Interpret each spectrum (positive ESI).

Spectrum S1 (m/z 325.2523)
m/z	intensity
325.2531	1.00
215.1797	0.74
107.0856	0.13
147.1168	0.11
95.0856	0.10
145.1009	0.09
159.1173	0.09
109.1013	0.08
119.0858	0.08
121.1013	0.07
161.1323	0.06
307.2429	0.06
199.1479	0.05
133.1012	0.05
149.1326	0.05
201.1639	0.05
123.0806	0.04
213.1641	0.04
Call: The ion is C23H33O+. Retention 277 s.
Fragment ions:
- 95.0856 = C7H11+
- 107.0856 = C8H11+
- 109.1013 = C8H13+
- 119.0858 = C9H11+
- 121.1013 = C9H13+
- 123.0806 = C8H11O+
- 133.1012 = C10H13+
- 145.1009 = C11H13+
- 147.1168 = C11H15+
- 149.1326 = C11H17+
- 159.1173 = C12H15+
- 161.1323 = C12H17+
- 199.1479 = C15H19+
- 201.1639 = C15H21+
- 213.1641 = C16H21+
- 215.1797 = C16H23+
- 307.2429 = C23H31+ loss of H2O
- 325.2531 = C23H33O+ precursor

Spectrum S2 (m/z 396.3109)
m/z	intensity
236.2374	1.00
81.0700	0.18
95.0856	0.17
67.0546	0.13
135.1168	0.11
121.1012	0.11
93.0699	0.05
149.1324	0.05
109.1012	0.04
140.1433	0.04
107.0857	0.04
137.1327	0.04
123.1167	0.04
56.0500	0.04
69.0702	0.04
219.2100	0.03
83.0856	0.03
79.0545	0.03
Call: The ion is C23H42NO4+. Class: Fatty Acyls. Retention 278 s.
Fragment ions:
- 56.0500 = C3H6N+
- 67.0546 = C5H7+
- 81.0700 = C6H9+
- 93.0699 = C7H9+
- 95.0856 = C7H11+
- 107.0857 = C8H11+
- 109.1012 = C8H13+
- 121.1012 = C9H13+
- 123.1167 = C9H15+
- 135.1168 = C10H15+
- 137.1327 = C10H17+
- 140.1433 = C9H18N+
- 149.1324 = C11H17+
- 236.2374 = C16H30N+

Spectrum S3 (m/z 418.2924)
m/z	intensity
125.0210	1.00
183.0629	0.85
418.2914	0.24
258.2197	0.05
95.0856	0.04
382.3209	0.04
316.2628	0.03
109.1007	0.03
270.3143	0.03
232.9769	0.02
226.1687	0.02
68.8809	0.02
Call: The ion is C23H41NNaO4+. This ion alone may not settle the call. Retention 280 s.
Fragment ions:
- 95.0856 = C7H11+
- 125.0210 = C4H6NaO3+
- 183.0629 = C7H12NaO4+
- 258.2197 = C16H29NNa+
- 418.2914 = C23H41NNaO4+ precursor

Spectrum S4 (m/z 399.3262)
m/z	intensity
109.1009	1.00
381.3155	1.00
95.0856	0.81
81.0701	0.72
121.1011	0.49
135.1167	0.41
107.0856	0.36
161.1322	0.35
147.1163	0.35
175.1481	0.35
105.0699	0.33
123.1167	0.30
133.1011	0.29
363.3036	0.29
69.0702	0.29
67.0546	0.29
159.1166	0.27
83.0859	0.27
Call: The ion is C27H43O2+. Class: Steroids and steroid derivatives. Retention 280 s.
Fragment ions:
- 67.0546 = C5H7+
- 69.0702 = C5H9+
- 81.0701 = C6H9+
- 83.0859 = C6H11+
- 95.0856 = C7H11+
- 105.0699 = C8H9+
- 107.0856 = C8H11+
- 109.1009 = C8H13+
- 121.1011 = C9H13+
- 123.1167 = C9H15+
- 133.1011 = C10H13+
- 135.1167 = C10H15+
- 147.1163 = C11H15+
- 159.1166 = C12H15+
- 161.1322 = C12H17+
- 175.1481 = C13H19+
- 363.3036 = C27H39+ loss of 2 H2O
- 381.3155 = C27H41O+ loss of H2O

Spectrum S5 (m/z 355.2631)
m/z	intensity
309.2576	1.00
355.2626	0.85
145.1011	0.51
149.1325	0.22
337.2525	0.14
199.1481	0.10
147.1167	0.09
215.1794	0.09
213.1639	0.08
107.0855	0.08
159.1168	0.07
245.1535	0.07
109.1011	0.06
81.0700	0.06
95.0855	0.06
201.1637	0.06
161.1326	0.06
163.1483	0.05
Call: The ion is C24H35O2+. Possibly formed in the source. Retention 281 s.
Fragment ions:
- 81.0700 = C6H9+
- 95.0855 = C7H11+
- 107.0855 = C8H11+
- 109.1011 = C8H13+
- 145.1011 = C11H13+
- 147.1167 = C11H15+
- 149.1325 = C11H17+
- 159.1168 = C12H15+
- 161.1326 = C12H17+
- 163.1483 = C12H19+
- 199.1481 = C15H19+
- 201.1637 = C15H21+
- 213.1639 = C16H21+
- 215.1794 = C16H23+
- 245.1535 = C16H21O2+
- 309.2576 = C23H33+ loss of CH2O2
- 337.2525 = C24H33O+ loss of H2O
- 355.2626 = C24H35O2+ precursor

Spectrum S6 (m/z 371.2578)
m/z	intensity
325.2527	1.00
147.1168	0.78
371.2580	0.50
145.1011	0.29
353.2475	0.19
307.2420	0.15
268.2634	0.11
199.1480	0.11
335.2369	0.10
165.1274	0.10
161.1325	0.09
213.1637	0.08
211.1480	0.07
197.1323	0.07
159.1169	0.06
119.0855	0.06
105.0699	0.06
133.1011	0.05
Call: The ion is C24H35O3+. Class: Steroids and steroid derivatives. Possibly formed in the source. Retention 282 s.
Fragment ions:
- 105.0699 = C8H9+
- 119.0855 = C9H11+
- 133.1011 = C10H13+
- 145.1011 = C11H13+
- 147.1168 = C11H15+
- 159.1169 = C12H15+
- 161.1325 = C12H17+
- 165.1274 = C11H17O+
- 197.1323 = C15H17+
- 199.1480 = C15H19+
- 211.1480 = C16H19+
- 213.1637 = C16H21+
- 307.2420 = C23H31+ loss of CH2O2 + H2O
- 325.2527 = C23H33O+ loss of CH2O2
- 335.2369 = C24H31O+ loss of 2 H2O
- 353.2475 = C24H33O2+ loss of H2O
- 371.2580 = C24H35O3+ precursor

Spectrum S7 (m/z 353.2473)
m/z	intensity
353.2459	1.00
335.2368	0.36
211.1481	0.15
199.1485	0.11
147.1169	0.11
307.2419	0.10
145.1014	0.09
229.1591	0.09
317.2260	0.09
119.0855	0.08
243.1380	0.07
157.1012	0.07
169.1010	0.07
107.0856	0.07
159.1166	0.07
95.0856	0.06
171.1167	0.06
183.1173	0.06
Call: The ion is C24H33O2+. Possibly formed in the source. Possibly an in-source product of S6. Retention 282 s.
Fragment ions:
- 95.0856 = C7H11+
- 107.0856 = C8H11+
- 119.0855 = C9H11+
- 145.1014 = C11H13+
- 147.1169 = C11H15+
- 157.1012 = C12H13+
- 159.1166 = C12H15+
- 169.1010 = C13H13+
- 171.1167 = C13H15+
- 183.1173 = C14H15+
- 199.1485 = C15H19+
- 211.1481 = C16H19+
- 229.1591 = C16H21O+
- 243.1380 = C16H19O2+
- 307.2419 = C23H31+ loss of CH2O2
- 317.2260 = C24H29+ loss of 2 H2O
- 335.2368 = C24H31O+ loss of H2O
- 353.2459 = C24H33O2+ precursor

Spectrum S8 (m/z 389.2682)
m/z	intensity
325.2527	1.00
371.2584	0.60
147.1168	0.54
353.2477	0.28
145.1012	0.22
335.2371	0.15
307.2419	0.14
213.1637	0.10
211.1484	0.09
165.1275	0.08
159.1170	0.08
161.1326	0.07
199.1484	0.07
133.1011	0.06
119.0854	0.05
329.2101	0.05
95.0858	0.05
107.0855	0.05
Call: The ion is C24H37O4+. Class: Steroids and steroid derivatives. Retention 283 s.
Fragment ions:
- 95.0858 = C7H11+
- 107.0855 = C8H11+
- 119.0854 = C9H11+
- 133.1011 = C10H13+
- 145.1012 = C11H13+
- 147.1168 = C11H15+
- 159.1170 = C12H15+
- 161.1326 = C12H17+
- 165.1275 = C11H17O+
- 199.1484 = C15H19+
- 211.1484 = C16H19+
- 213.1637 = C16H21+
- 307.2419 = C23H31+ loss of CH6O4
- 325.2527 = C23H33O+ loss of CH2O2 + H2O
- 335.2371 = C24H31O+ loss of 3 H2O
- 353.2477 = C24H33O2+ loss of 2 H2O
- 371.2584 = C24H35O3+ loss of H2O

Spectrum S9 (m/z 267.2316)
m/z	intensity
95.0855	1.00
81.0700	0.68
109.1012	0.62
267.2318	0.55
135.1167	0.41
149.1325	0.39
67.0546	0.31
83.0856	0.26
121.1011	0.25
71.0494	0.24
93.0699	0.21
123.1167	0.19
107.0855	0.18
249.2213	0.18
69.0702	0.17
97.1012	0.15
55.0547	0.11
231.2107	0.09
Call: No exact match. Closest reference: FA 20:2 ([M+H]+ 309.2788), shifted by -42.0470 (-C3H6). So [M+H]+ of C17H30O2. Suggests C3H6 fewer (shorter chain). The link is tentative. Retention 284 s.
Fragment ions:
- 55.0547 = C4H7+
- 67.0546 = C5H7+
- 69.0702 = C5H9+
- 81.0700 = C6H9+
- 83.0856 = C6H11+
- 93.0699 = C7H9+
- 95.0855 = C7H11+
- 97.1012 = C7H13+
- 107.0855 = C8H11+
- 109.1012 = C8H13+
- 121.1011 = C9H13+
- 123.1167 = C9H15+
- 135.1167 = C10H15+
- 149.1325 = C11H17+
- 231.2107 = C17H27+ loss of 2 H2O
- 249.2213 = C17H29O+ loss of H2O
- 267.2318 = C17H31O2+ precursor

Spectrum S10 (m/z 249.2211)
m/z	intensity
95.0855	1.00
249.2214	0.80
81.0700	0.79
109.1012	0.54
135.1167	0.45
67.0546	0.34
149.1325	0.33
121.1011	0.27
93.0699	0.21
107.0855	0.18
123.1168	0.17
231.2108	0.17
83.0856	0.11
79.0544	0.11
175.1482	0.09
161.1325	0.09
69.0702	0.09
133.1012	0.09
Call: The ion is C17H29O+. Retention 284 s.
Fragment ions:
- 67.0546 = C5H7+
- 69.0702 = C5H9+
- 79.0544 = C6H7+
- 81.0700 = C6H9+
- 83.0856 = C6H11+
- 93.0699 = C7H9+
- 95.0855 = C7H11+
- 107.0855 = C8H11+
- 109.1012 = C8H13+
- 121.1011 = C9H13+
- 123.1168 = C9H15+
- 133.1012 = C10H13+
- 135.1167 = C10H15+
- 149.1325 = C11H17+
- 161.1325 = C12H17+ loss of C5H12O
- 175.1482 = C13H19+ loss of C4H10O
- 231.2108 = C17H27+ loss of H2O
- 249.2214 = C17H29O+ precursor

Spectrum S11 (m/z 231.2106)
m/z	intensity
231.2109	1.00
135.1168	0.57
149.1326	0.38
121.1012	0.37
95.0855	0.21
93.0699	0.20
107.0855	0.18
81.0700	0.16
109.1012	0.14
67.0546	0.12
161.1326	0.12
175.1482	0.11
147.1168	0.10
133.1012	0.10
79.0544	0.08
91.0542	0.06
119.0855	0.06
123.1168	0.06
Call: The ion is C17H27+. Retention 284 s.
Fragment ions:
- 67.0546 = C5H7+
- 79.0544 = C6H7+
- 81.0700 = C6H9+
- 91.0542 = C7H7+
- 93.0699 = C7H9+
- 95.0855 = C7H11+
- 107.0855 = C8H11+
- 109.1012 = C8H13+
- 119.0855 = C9H11+
- 121.1012 = C9H13+
- 123.1168 = C9H15+
- 133.1012 = C10H13+ loss of C7H14
- 135.1168 = C10H15+ loss of C7H12
- 147.1168 = C11H15+ loss of C6H12
- 149.1326 = C11H17+ loss of C6H10
- 161.1326 = C12H17+ loss of C5H10
- 175.1482 = C13H19+ loss of C4H8
- 231.2109 = C17H27+ precursor

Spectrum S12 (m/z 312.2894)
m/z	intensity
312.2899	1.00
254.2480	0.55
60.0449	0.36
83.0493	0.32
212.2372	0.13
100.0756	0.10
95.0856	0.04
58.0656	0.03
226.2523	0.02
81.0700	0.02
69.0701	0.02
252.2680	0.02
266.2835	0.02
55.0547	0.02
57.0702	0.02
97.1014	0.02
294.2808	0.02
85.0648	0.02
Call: The ion is C19H38NO2+. Retention 285 s.
Fragment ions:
- 58.0656 = C3H8N+
- 60.0449 = C2H6NO+
- 83.0493 = C5H7O+
- 95.0856 = C7H11+
- 100.0756 = C5H10NO+
- 212.2372 = C14H30N+
- 226.2523 = C15H32N+ loss of C4H6O2
- 254.2480 = C16H32NO+ loss of C3H6O
- 312.2899 = C19H38NO2+ precursor

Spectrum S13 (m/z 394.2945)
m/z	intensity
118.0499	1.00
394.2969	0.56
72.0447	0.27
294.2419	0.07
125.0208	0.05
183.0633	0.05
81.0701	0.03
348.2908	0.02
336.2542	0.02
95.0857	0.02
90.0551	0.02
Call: The ion is best explained as C23H40NO4+. Retention 285 s.
Fragment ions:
- 72.0447 = C3H6NO+
- 118.0499 = C4H8NO3+
- 394.2969 = C23H40NO4+ precursor

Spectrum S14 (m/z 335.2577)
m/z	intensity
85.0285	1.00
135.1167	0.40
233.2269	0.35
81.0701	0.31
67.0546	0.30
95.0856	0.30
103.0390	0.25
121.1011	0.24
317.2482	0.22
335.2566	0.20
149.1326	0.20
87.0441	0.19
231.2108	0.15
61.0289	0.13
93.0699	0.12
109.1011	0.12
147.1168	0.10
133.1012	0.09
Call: The ion is C21H35O3+. Retention 286 s.
Fragment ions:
- 61.0289 = C2H5O2+
- 67.0546 = C5H7+
- 81.0701 = C6H9+
- 85.0285 = C4H5O2+
- 87.0441 = C4H7O2+
- 93.0699 = C7H9+
- 95.0856 = C7H11+
- 103.0390 = C4H7O3+
- 109.1011 = C8H13+
- 121.1011 = C9H13+
- 133.1012 = C10H13+
- 135.1167 = C10H15+
- 147.1168 = C11H15+
- 149.1326 = C11H17+
- 231.2108 = C17H27+
- 233.2269 = C17H29+
- 317.2482 = C21H33O2+ loss of H2O
- 335.2566 = C21H35O3+ precursor

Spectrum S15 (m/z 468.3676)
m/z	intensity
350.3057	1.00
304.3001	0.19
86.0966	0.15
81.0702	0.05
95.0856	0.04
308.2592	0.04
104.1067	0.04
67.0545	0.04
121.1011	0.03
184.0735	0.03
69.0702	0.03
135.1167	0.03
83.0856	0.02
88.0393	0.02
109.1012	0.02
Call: Ion formula probably C27H50NO5+. Retention 286 s.
Fragment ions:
- 81.0702 = C6H9+
- 86.0966 = C5H12N+
- 95.0856 = C7H11+
- 304.3001 = C21H38N+
- 308.2592 = C19H34NO2+
- 350.3057 = C22H40NO2+

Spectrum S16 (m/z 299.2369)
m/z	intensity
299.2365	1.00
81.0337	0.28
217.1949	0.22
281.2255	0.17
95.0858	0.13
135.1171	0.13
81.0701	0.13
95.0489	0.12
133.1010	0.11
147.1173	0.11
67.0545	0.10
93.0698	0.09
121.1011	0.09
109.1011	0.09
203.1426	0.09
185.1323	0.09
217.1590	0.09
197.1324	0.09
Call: The ion is C21H31O+. Retention 286 s.
Fragment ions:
- 67.0545 = C5H7+
- 81.0337 = C5H5O+
- 81.0701 = C6H9+
- 93.0698 = C7H9+
- 95.0489 = C6H7O+
- 95.0858 = C7H11+
- 109.1011 = C8H13+
- 121.1011 = C9H13+
- 133.1010 = C10H13+
- 135.1171 = C10H15+
- 147.1173 = C11H15+
- 185.1323 = C14H17+
- 197.1324 = C15H17+
- 203.1426 = C14H19O+ loss of C7H12
- 217.1590 = C15H21O+ loss of C6H10
- 217.1949 = C16H25+ loss of C5H6O
- 281.2255 = C21H29+ loss of H2O
- 299.2365 = C21H31O+ precursor

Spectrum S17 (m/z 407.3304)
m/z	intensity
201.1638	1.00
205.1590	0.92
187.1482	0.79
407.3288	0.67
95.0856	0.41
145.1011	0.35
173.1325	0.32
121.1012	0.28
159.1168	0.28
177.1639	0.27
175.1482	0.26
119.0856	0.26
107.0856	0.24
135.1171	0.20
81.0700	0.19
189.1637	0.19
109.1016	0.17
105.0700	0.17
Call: The ion is C29H43O+. Retention 286 s.
Fragment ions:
- 81.0700 = C6H9+
- 95.0856 = C7H11+
- 105.0700 = C8H9+
- 107.0856 = C8H11+
- 109.1016 = C8H13+
- 119.0856 = C9H11+
- 121.1012 = C9H13+
- 135.1171 = C10H15+
- 145.1011 = C11H13+
- 159.1168 = C12H15+
- 173.1325 = C13H17+
- 175.1482 = C13H19+
- 177.1639 = C13H21+
- 187.1482 = C14H19+
- 189.1637 = C14H21+
- 201.1638 = C15H21+
- 205.1590 = C14H21O+
- 407.3288 = C29H43O+ precursor

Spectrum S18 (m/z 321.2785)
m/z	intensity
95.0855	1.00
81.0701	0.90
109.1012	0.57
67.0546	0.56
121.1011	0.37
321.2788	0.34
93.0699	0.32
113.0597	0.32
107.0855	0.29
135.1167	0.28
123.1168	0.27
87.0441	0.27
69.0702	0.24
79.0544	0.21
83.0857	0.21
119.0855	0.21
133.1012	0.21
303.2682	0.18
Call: The ion is C21H37O2+. Retention 287 s.
Fragment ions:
- 67.0546 = C5H7+
- 69.0702 = C5H9+
- 79.0544 = C6H7+
- 81.0701 = C6H9+
- 83.0857 = C6H11+
- 87.0441 = C4H7O2+
- 93.0699 = C7H9+
- 95.0855 = C7H11+
- 107.0855 = C8H11+
- 109.1012 = C8H13+
- 113.0597 = C6H9O2+
- 119.0855 = C9H11+
- 121.1011 = C9H13+
- 123.1168 = C9H15+
- 133.1012 = C10H13+
- 135.1167 = C10H15+
- 303.2682 = C21H35O+ loss of H2O
- 321.2788 = C21H37O2+ precursor

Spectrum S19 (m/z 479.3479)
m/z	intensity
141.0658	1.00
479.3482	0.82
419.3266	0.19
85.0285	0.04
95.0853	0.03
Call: C27H47N2O5+ fits the precursor and fragments; [M+H]+ of C27H46N2O5. Structure not assigned. Retention 287 s.
Fragment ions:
- 141.0658 = C6H9N2O2+
- 419.3266 = C25H43N2O3+ loss of C2H4O2
- 479.3482 = C27H47N2O5+ precursor

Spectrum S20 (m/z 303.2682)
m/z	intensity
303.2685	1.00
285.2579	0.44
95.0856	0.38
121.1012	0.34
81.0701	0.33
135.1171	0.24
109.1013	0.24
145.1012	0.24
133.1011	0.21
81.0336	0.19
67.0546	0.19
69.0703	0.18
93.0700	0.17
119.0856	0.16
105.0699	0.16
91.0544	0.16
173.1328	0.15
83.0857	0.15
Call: The ion is C21H35O+. Retention 288 s.
Fragment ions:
- 67.0546 = C5H7+
- 69.0703 = C5H9+
- 81.0336 = C5H5O+
- 81.0701 = C6H9+
- 83.0857 = C6H11+
- 91.0544 = C7H7+
- 93.0700 = C7H9+
- 95.0856 = C7H11+
- 105.0699 = C8H9+
- 109.1013 = C8H13+
- 119.0856 = C9H11+
- 121.1012 = C9H13+
- 133.1011 = C10H13+
- 135.1171 = C10H15+
- 145.1012 = C11H13+
- 173.1328 = C13H17+
- 285.2579 = C21H33+ loss of H2O
- 303.2685 = C21H35O+ precursor

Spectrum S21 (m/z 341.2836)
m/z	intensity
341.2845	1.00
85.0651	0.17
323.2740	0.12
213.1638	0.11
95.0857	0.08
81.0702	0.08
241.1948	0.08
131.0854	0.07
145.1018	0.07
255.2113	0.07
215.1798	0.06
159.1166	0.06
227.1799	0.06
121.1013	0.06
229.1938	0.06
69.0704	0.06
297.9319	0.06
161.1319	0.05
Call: Precursor ion composition C24H37O+; no structure assigned. Retention 288 s.
Fragment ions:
- 69.0704 = C5H9+
- 81.0702 = C6H9+
- 85.0651 = C5H9O+
- 95.0857 = C7H11+
- 121.1013 = C9H13+
- 131.0854 = C10H11+
- 145.1018 = C11H13+
- 159.1166 = C12H15+
- 161.1319 = C12H17+
- 213.1638 = C16H21+
- 215.1798 = C16H23+
- 227.1799 = C17H23+
- 241.1948 = C18H25+
- 255.2113 = C19H27+ loss of C5H10O
- 323.2740 = C24H35+ loss of H2O
- 341.2845 = C24H37O+ precursor

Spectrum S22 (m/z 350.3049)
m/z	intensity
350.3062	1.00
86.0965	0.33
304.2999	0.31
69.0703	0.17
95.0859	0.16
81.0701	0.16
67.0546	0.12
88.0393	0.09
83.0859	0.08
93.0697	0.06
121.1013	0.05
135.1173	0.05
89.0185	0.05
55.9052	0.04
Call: The ion is C22H40NO2+. Retention 289 s.
Fragment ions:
- 67.0546 = C5H7+
- 69.0703 = C5H9+
- 81.0701 = C6H9+
- 83.0859 = C6H11+
- 86.0965 = C5H12N+
- 88.0393 = C3H6NO2+
- 93.0697 = C7H9+
- 95.0859 = C7H11+
- 121.1013 = C9H13+
- 135.1173 = C10H15+
- 304.2999 = C21H38N+ loss of CH2O2
- 350.3062 = C22H40NO2+ precursor

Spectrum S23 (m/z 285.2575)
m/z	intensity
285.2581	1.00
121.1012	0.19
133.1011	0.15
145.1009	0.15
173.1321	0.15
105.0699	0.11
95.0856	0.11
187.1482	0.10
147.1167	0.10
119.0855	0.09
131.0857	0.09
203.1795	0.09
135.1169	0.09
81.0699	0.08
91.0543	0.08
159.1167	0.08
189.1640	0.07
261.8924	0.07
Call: The ion is C21H33+. Retention 289 s.
Fragment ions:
- 81.0699 = C6H9+
- 91.0543 = C7H7+
- 95.0856 = C7H11+
- 105.0699 = C8H9+
- 119.0855 = C9H11+
- 121.1012 = C9H13+
- 131.0857 = C10H11+
- 133.1011 = C10H13+
- 135.1169 = C10H15+
- 145.1009 = C11H13+
- 147.1167 = C11H15+
- 159.1167 = C12H15+
- 173.1321 = C13H17+
- 187.1482 = C14H19+ loss of C7H14
- 189.1640 = C14H21+ loss of C7H12
- 203.1795 = C15H23+ loss of C6H10
- 285.2581 = C21H33+ precursor

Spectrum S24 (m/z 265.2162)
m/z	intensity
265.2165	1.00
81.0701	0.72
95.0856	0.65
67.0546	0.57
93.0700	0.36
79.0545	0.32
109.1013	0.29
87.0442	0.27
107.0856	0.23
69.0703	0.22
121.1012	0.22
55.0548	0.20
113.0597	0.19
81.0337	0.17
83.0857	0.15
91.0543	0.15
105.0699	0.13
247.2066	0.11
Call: The ion is C17H29O2+. Retention 291 s.
Fragment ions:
- 55.0548 = C4H7+
- 67.0546 = C5H7+
- 69.0703 = C5H9+
- 79.0545 = C6H7+
- 81.0337 = C5H5O+
- 81.0701 = C6H9+
- 83.0857 = C6H11+
- 87.0442 = C4H7O2+
- 91.0543 = C7H7+
- 93.0700 = C7H9+
- 95.0856 = C7H11+
- 105.0699 = C8H9+
- 107.0856 = C8H11+
- 109.1013 = C8H13+
- 113.0597 = C6H9O2+
- 121.1012 = C9H13+
- 247.2066 = C17H27O+ loss of H2O
- 265.2165 = C17H29O2+ precursor

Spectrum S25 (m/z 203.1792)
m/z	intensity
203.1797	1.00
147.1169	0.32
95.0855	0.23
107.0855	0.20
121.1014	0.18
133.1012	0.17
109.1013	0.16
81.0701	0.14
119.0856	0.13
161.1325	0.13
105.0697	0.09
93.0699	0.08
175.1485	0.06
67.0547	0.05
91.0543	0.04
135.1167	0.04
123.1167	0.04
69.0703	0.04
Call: The ion is C15H23+. Retention 292 s.
Fragment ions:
- 67.0547 = C5H7+
- 69.0703 = C5H9+
- 81.0701 = C6H9+
- 91.0543 = C7H7+
- 93.0699 = C7H9+
- 95.0855 = C7H11+
- 105.0697 = C8H9+ loss of C7H14
- 107.0855 = C8H11+ loss of C7H12
- 109.1013 = C8H13+ loss of C7H10
- 119.0856 = C9H11+ loss of C6H12
- 121.1014 = C9H13+ loss of C6H10
- 123.1167 = C9H15+ loss of C6H8
- 133.1012 = C10H13+ loss of C5H10
- 135.1167 = C10H15+ loss of C5H8
- 147.1169 = C11H15+ loss of C4H8
- 161.1325 = C12H17+ loss of C3H6
- 175.1485 = C13H19+ loss of C2H4
- 203.1797 = C15H23+ precursor

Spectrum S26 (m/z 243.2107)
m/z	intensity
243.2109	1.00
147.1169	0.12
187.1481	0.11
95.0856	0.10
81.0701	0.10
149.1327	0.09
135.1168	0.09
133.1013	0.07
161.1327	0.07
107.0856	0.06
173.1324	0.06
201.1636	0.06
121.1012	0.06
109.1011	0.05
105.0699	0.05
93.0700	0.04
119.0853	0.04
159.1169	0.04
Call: The ion is C18H27+. Retention 293 s.
Fragment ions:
- 81.0701 = C6H9+
- 93.0700 = C7H9+
- 95.0856 = C7H11+
- 105.0699 = C8H9+
- 107.0856 = C8H11+
- 109.1011 = C8H13+
- 119.0853 = C9H11+
- 121.1012 = C9H13+
- 133.1013 = C10H13+
- 135.1168 = C10H15+
- 147.1169 = C11H15+ loss of C7H12
- 149.1327 = C11H17+ loss of C7H10
- 159.1169 = C12H15+ loss of C6H12
- 161.1327 = C12H17+ loss of C6H10
- 173.1324 = C13H17+ loss of C5H10
- 187.1481 = C14H19+ loss of C4H8
- 201.1636 = C15H21+ loss of C3H6
- 243.2109 = C18H27+ precursor

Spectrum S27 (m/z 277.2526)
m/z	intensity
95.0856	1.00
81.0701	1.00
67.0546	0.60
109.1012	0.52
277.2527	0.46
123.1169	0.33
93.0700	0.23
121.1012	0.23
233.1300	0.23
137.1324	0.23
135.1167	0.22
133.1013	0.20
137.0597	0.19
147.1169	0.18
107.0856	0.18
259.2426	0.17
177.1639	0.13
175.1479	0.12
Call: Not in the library, but it fragments like 2,4,6-Tri-tert-butylphenol (CC(C)(C)c1cc(C(C)(C)C)c(O)c(C(C)(C)C)c1) offset by +14.0157 = +CH2. So [M+H]+ of C19H32O. Suggests one more CH2 (methylated form or homolog). The formula is firmer than the structure. Retention 295 s.
Fragment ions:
- 67.0546 = C5H7+
- 81.0701 = C6H9+
- 93.0700 = C7H9+
- 95.0856 = C7H11+
- 107.0856 = C8H11+
- 109.1012 = C8H13+
- 121.1012 = C9H13+
- 123.1169 = C9H15+
- 133.1013 = C10H13+
- 135.1167 = C10H15+
- 137.1324 = C10H17+
- 147.1169 = C11H15+
- 175.1479 = C13H19+
- 177.1639 = C13H21+
- 259.2426 = C19H31+ loss of H2O
- 277.2527 = C19H33O+ precursor

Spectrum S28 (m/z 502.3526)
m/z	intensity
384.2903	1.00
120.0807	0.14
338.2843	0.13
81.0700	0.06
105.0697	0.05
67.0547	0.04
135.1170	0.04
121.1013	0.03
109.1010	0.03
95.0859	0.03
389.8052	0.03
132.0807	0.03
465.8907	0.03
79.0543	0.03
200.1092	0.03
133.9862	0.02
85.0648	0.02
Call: Ion formula probably C30H48NO5+. Retention 295 s.
Fragment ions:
- 67.0547 = C5H7+
- 81.0700 = C6H9+
- 105.0697 = C8H9+
- 120.0807 = C8H10N+
- 135.1170 = C10H15+
- 338.2843 = C24H36N+
- 384.2903 = C25H38NO2+

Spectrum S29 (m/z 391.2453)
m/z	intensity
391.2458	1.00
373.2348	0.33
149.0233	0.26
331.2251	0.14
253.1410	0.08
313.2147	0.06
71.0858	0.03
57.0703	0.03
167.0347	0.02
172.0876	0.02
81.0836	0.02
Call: Ion C21H36NaO5+, likely [M+Na]+ of C21H36O5; structure open. Retention 299 s.
Fragment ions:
- 57.0703 = C4H9+
- 71.0858 = C5H11+
- 149.0233 = C8H5O3+
- 167.0347 = C8H7O4+
- 253.1410 = C12H22NaO4+
- 313.2147 = C19H30NaO2+ loss of C2H6O3
- 331.2251 = C19H32NaO3+ loss of C2H4O2
- 373.2348 = C21H34NaO4+ loss of H2O
- 391.2458 = C21H36NaO5+ precursor
Candidates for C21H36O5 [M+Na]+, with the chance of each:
- 17% Carboprost, CCCCCC(C)(O)C=CC1C(O)CC(O)C1CC=CCCCC(=O)O
- 83% none of these

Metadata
Organism or sample type: Homo sapiens
Mass spectrometer: Q Exactive
Treatment: Rox diet
Time: 14 days before diet
Clinical group: rheumatoid arthritis
Material: feces
Project: Pilot Data - Human Rheumatoid arthritis
